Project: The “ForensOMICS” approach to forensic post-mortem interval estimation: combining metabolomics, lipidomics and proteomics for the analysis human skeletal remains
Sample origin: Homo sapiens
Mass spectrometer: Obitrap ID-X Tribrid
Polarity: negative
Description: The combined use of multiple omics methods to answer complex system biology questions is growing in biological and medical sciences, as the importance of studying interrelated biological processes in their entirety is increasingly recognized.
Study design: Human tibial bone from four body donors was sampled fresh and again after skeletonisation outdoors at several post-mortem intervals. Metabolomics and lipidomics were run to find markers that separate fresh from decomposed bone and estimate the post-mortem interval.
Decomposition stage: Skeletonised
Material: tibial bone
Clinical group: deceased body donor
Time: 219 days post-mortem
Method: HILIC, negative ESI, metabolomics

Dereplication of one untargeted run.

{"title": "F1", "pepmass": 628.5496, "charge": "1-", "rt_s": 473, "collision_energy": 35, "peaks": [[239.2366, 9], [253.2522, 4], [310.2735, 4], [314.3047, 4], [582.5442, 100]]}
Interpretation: Ion formula C37H74NO6-; adduct and structure open. Likely class: Sphingolipids. Confidence 1.00.
Peak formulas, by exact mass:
239.2366 C16H31O-
582.5442 C36H72NO4-

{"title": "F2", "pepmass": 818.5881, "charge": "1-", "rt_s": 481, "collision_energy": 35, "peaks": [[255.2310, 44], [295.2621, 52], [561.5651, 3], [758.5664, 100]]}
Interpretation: [M+HCOO]- of PC 16:0_19:1, C43H84NO8P (rule-based lipid annotation).
Peak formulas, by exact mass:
255.2310 C16H31O2-
295.2621 C19H35O2-
758.5664 C42H81NO8P-

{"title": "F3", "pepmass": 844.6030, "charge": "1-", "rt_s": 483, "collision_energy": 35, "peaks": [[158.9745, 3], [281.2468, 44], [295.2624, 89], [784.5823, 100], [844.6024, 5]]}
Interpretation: Level 3: PC 18:1_19:1 | C45H86NO8P | [M+HCOO]-.
Peak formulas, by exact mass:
281.2468 C18H33O2-
295.2624 C19H35O2-
784.5823 C44H83NO8P-
844.6024 C46H87NO10P- (precursor)

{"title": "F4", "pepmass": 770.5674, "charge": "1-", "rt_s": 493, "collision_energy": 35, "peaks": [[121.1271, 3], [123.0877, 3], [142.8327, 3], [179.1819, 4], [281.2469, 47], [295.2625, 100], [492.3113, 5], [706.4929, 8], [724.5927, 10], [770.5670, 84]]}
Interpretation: Ion C43H81NO8P-, likely [M-H]- of C43H82NO8P; structure open. Likely class: Glycerophospholipids. Confidence 0.98.
Peak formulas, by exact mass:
281.2469 C18H33O2-
295.2625 C19H35O2-
492.3113 C24H47NO7P-
770.5670 C43H81NO8P- (precursor)

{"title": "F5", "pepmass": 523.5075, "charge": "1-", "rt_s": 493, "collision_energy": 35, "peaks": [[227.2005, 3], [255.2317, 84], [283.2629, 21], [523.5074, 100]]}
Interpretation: Ion C34H67O3-, likely [M-H]- of C34H68O3; structure open. Likely class: Fatty Acyls. Confidence 0.96.
Peak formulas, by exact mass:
255.2317 C16H31O2-
283.2629 C18H35O2-
523.5074 C34H67O3- (precursor)
Structure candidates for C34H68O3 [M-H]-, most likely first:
12-hydroxyoctadecyl hexadecanoate, CCCCCCCCCCCCCCCC(=O)OCCCCCCCCCCCC(O)CCCCCC 7%
7-hydroxyoctadecyl hexadecanoate, CCCCCCCCCCCCCCCC(=O)OCCCCCCC(O)CCCCCCCCCCC 6%
something else 87%

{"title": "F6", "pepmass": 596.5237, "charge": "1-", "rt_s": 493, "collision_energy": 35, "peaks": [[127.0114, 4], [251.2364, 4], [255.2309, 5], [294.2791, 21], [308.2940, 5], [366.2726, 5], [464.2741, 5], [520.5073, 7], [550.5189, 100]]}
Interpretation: Ion formula C36H70NO5-; adduct and structure open. Likely class: Sphingolipids. Confidence 1.00.
Peak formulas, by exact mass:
251.2364 C17H31O-
255.2309 C16H31O2-
294.2791 C19H36NO-
308.2940 C20H38NO-
520.5073 C34H66NO2-
550.5189 C35H68NO3-

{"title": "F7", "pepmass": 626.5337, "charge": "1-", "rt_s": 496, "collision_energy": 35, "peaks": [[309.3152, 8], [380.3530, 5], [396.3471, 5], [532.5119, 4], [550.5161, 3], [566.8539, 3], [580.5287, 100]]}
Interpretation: Ion formula C37H72NO6-; adduct and structure open. Confidence 0.99.
Peak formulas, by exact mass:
309.3152 C21H41O-
380.3530 C24H46NO2-
396.3471 C24H46NO3-
580.5287 C36H70NO4-

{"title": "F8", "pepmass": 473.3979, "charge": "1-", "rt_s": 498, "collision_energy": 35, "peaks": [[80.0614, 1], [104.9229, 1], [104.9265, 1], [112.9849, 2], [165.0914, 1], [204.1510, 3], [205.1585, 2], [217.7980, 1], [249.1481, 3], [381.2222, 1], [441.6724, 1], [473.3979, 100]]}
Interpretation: Ion C31H53O3-, likely [M-H]- of C31H54O3; structure open. Likely class: Benzene and substituted derivatives. Confidence 0.95.
Peak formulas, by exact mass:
165.0914 C10H13O2-
205.1585 C14H21O-
249.1481 C15H21O3-
473.3979 C31H53O3- (precursor)
Structure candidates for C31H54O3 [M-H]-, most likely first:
hexadecyl 3,5-ditert-butyl-4-hydroxybenzoate, CCCCCCCCCCCCCCCCOC(=O)c1cc(C(C)(C)C)c(O)c(C(C)(C)C)c1 46%
hexadecyl 3,5-dibutyl-4-hydroxybenzoate, CCCCCCCCCCCCCCCCOC(=O)c1cc(CCCC)c(O)c(CCCC)c1 12%
hexadecyl 4-hydroxy-3,5-bis(2-methylpropyl)benzoate, CCCCCCCCCCCCCCCCOC(=O)c1cc(CC(C)C)c(O)c(CC(C)C)c1 4%
something else 38%

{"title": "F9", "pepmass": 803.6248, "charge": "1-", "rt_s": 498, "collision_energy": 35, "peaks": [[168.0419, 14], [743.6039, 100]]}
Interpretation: SM 38:1;O2, C43H87N2O6P, [M+HCOO]-; sphingomyelin by its class-specific fragments.
Peak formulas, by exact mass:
168.0419 C4H11NO4P-
743.6039 C42H84N2O6P-

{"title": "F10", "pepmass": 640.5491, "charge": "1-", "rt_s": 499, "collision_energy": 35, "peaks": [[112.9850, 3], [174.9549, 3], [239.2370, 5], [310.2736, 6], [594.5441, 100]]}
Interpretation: Ion formula C38H74NO6-; adduct and structure open. Confidence 1.00.
Peak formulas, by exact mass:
239.2370 C16H31O-
310.2736 C19H36NO2-
594.5441 C37H72NO4-

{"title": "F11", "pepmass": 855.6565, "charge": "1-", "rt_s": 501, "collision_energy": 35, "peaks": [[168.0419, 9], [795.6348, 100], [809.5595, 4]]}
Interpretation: Level 3: SM 42:3;O2 | C47H91N2O6P | [M+HCOO]-. Only the total of carbons and double bonds is known.
Peak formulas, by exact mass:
168.0419 C4H11NO4P-
795.6348 C46H88N2O6P-

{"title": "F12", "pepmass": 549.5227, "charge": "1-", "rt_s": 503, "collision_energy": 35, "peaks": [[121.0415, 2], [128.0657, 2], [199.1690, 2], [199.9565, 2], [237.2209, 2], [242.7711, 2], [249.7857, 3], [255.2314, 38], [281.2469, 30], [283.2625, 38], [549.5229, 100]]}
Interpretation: Ion C36H69O3-, likely [M-H]- of C36H70O3; structure open. Confidence 0.97.
Peak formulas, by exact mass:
199.1690 C12H23O2-
237.2209 C16H29O-
255.2314 C16H31O2-
281.2469 C18H33O2-
283.2625 C18H35O2-
549.5229 C36H69O3- (precursor)
Structure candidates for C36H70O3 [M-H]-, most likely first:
18-hydroxyoctadecyl (Z)-octadec-9-enoate, CCCCCCCCC=CCCCCCCCC(=O)OCCCCCCCCCCCCCCCCCCO 8%
[(Z,12R)-12-hydroxyoctadec-9-enyl] octadecanoate, CCCCCCCCCCCCCCCCCC(=O)OCCCCCCCCC=CCC(O)CCCCCC 8%
hexadecanoyl icosanoate, CCCCCCCCCCCCCCCCCCCC(=O)OC(=O)CCCCCCCCCCCCCCC 5%
octadecanoyl octadecanoate, CCCCCCCCCCCCCCCCCC(=O)OC(=O)CCCCCCCCCCCCCCCCC 4%
something else 75%

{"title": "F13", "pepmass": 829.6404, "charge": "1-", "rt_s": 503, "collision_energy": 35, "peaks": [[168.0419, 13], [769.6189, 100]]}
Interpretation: [M+HCOO]- of SM 40:2;O2, C45H89N2O6P (rule-based lipid annotation).
Peak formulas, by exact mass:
168.0419 C4H11NO4P-
769.6189 C44H86N2O6P-

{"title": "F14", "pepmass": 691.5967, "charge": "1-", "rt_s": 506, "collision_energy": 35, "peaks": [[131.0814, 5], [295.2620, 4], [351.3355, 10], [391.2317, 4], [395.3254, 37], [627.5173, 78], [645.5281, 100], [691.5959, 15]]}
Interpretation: Ion formula C42H79N2O5-; adduct and structure open. Likely class: Carboxylic acids and derivatives. Confidence 0.98.
Peak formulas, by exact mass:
131.0814 C5H11N2O2-
351.3355 C22H43N2O-
395.3254 C23H43N2O3-
691.5959 C42H79N2O5- (precursor)

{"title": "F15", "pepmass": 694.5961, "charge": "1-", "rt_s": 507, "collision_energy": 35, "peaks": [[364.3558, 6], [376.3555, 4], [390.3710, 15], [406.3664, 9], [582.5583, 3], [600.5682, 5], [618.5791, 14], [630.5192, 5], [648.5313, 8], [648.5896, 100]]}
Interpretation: Ion formula C42H80NO6-; adduct and structure open. Confidence 1.00.
Peak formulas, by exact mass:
364.3558 C24H46NO-
390.3710 C26H48NO-
406.3664 C26H48NO2-
600.5682 C40H74NO2-
618.5791 C40H76NO3-
648.5896 C41H78NO4-

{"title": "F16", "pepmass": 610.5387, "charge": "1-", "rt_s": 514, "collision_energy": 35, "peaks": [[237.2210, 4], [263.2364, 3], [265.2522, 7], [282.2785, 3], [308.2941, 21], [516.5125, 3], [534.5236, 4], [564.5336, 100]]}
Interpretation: Ion formula C37H72NO5-; adduct and structure open. Likely class: Sphingolipids. Confidence 1.00.
Peak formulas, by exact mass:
237.2210 C16H29O-
265.2522 C18H33O-
308.2941 C20H38NO-
534.5236 C35H68NO2-
564.5336 C36H70NO3-

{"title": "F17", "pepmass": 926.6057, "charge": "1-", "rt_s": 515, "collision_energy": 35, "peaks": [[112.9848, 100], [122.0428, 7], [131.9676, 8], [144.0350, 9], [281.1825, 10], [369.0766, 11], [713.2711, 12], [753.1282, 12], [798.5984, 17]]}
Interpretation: Ion formula C48H90NNaO12P-; adduct and structure open. Another ion of the same compound would help confirm this. Confidence 0.97.
Peak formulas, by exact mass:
112.9848 C2H2NaO4-

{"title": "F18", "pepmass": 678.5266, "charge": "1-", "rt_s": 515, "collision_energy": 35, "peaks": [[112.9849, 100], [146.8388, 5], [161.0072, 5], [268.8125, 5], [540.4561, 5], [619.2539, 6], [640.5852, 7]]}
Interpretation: Ion formula C38H73NNaO7-; adduct and structure open. Another ion of the same compound would help confirm this. Confidence 0.98.
Peak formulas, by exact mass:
112.9849 C2H2NaO4-

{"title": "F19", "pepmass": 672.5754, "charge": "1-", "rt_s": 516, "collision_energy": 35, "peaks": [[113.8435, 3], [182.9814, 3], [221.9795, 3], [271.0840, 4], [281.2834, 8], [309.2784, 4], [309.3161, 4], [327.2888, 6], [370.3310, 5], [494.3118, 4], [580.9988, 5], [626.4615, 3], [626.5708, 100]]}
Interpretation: Ion formula C39H78NO7-; adduct and structure open. Likely class: Sphingolipids. Confidence 1.00.
Peak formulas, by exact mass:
281.2834 C19H37O-
327.2888 C20H39O3-
370.3310 C22H44NO3-
626.5708 C38H76NO5-

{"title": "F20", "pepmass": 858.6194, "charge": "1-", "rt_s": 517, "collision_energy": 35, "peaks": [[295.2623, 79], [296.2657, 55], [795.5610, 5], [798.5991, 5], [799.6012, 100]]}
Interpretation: [M+HCOO]- of PC 19:1_19:1, C46H88NO8P (rule-based lipid annotation).
Peak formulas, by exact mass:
295.2623 C19H35O2-
798.5991 C45H85NO8P-
